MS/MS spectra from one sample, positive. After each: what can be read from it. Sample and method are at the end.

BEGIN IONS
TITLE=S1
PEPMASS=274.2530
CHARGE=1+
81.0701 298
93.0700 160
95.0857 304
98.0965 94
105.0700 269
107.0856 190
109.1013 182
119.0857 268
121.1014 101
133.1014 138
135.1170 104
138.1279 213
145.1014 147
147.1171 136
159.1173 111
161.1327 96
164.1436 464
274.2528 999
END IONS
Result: C19H32N+; most likely C19H31N as [M+H]+. No structure assigned. tR 8.9 min.

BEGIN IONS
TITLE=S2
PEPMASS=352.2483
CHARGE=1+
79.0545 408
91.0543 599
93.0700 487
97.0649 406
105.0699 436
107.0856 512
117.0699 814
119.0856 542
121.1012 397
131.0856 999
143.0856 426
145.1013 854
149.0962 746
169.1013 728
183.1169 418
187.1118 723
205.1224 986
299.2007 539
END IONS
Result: C20H34NO4+; most likely C20H30O4 as [M+NH4]+. No structure assigned. tR 9.3 min.

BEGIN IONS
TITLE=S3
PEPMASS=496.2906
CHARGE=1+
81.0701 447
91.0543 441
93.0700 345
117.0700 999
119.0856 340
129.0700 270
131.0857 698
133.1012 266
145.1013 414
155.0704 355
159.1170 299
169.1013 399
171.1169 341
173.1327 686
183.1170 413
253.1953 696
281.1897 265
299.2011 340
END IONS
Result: C26H42NO8+; most likely C26H38O8 as [M+NH4]+. No structure assigned. tR 8.8 min.

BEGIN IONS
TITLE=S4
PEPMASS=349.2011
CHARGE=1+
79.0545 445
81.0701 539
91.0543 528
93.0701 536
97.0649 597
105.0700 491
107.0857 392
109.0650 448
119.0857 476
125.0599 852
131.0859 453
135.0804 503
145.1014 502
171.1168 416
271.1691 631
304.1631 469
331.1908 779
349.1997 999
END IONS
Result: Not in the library, but it fragments like 4-Androsten-11beta-ol-3,17-dione (CC12CC(O)C3C(CCC4=CC(=O)CCC43C)C1CCC2=O) offset by +46.0055 = +CH2O2. Likely C20H28O5, observed as [M+H]+. The formula is firmer than the structure. tR 8.6 min.

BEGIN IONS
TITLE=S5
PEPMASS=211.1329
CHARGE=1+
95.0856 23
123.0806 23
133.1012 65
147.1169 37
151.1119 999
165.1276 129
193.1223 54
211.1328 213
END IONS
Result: C12H19O3+; most likely C12H18O3 as [M+H]+. No structure assigned. tR 8.7 min.
Ranked candidates for C12H18O3 [M+H]+: Jasmonic acid, CCC=CCC1C(=O)CCC1CC(=O)O 0.21 | CCCc1oc(CCC(=O)O)c(C)c1C (in silico) 0.09 | none of these 0.70

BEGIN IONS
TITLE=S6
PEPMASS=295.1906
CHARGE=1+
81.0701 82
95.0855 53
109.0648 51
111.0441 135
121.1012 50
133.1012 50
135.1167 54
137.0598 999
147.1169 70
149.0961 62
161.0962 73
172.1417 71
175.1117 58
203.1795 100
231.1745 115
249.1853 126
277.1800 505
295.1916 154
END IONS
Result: Peaks explained: 277.1800 C17H25O3+, 249.1853 C16H25O2+, 231.1745 C16H23O+, 203.1795 C15H23+, 137.0598 C8H9O2+, 111.0441 C6H7O2+. The ion is C17H27O4+. tR 8.8 min.

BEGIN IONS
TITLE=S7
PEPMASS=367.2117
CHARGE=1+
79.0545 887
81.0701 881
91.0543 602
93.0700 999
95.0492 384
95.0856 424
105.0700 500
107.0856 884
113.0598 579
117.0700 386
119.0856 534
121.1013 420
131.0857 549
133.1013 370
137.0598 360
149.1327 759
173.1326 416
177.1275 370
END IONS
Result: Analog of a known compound (CC1C2=CC(=O)OC2(O)CC2C1C(O)CC1C(C)(CO)CCCC21C); mass difference +15.9949, +O. That gives C20H30O6 ([M+H]+). Probably an extra oxygen (hydroxylated or oxidized form); the site is not known. Treat the relationship as a lead only. tR 8.6 min.

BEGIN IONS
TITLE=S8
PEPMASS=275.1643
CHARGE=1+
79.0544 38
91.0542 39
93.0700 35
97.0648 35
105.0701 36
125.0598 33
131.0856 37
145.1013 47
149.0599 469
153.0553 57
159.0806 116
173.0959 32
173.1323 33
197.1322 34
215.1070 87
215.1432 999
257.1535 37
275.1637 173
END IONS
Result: Main product ions: 215.1432 C15H19O+, 149.0599 C9H9O2+. The ion is C17H23O3+. tR 8.6 min.

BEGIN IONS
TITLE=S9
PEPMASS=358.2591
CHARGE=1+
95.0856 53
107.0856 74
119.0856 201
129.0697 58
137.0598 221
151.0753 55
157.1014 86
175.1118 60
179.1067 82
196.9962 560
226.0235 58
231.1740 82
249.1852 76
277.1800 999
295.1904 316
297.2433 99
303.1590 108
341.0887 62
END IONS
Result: Main product ions: 297.2433 C18H33O3+, 295.1904 C17H27O4+, 277.1800 C17H25O3+, 157.1014 C12H13+, 137.0598 C8H9O2+, 119.0856 C9H11+. C19H36NO5+; most likely C19H32O5 as [M+NH4]+. No structure assigned. tR 8.7 min.

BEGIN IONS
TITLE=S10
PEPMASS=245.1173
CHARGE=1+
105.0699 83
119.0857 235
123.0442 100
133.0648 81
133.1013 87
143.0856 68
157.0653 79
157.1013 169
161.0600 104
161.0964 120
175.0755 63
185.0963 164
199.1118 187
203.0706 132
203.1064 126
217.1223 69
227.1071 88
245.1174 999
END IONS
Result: Assigned ions: 199.1118 C14H15O+, 119.0857 C9H11+. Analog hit: Terrecyclic Acid | C=C1C(=O)CC2C3CCC(C(=O)O)C12CC3(C)C | [M+H]+ | delta -4.0313 | -H4. Likely C15H16O3, observed as [M+H]+. Treat the relationship as a lead only. tR 8.9 min.

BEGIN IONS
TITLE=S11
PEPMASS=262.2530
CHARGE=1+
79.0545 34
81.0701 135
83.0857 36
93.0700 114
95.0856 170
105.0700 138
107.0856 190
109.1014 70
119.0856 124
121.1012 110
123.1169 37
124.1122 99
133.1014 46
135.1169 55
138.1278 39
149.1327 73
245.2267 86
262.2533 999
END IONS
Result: The ion is C18H32N+. tR 8.8 min.

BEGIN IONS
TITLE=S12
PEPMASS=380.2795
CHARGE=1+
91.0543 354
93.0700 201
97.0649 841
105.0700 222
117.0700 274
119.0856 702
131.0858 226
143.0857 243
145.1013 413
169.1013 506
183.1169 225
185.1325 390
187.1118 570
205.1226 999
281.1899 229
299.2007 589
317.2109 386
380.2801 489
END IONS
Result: The ion is C22H38NO4+. tR 9.2 min.

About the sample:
Source given for the study: Ocean Environmental Samples
Instrument: Q Exactive
Method: Q Exactive
Data set: 220420 EcoHABMBARI0421 EnvMetabOrbi
Tags: Ocean
MassIVE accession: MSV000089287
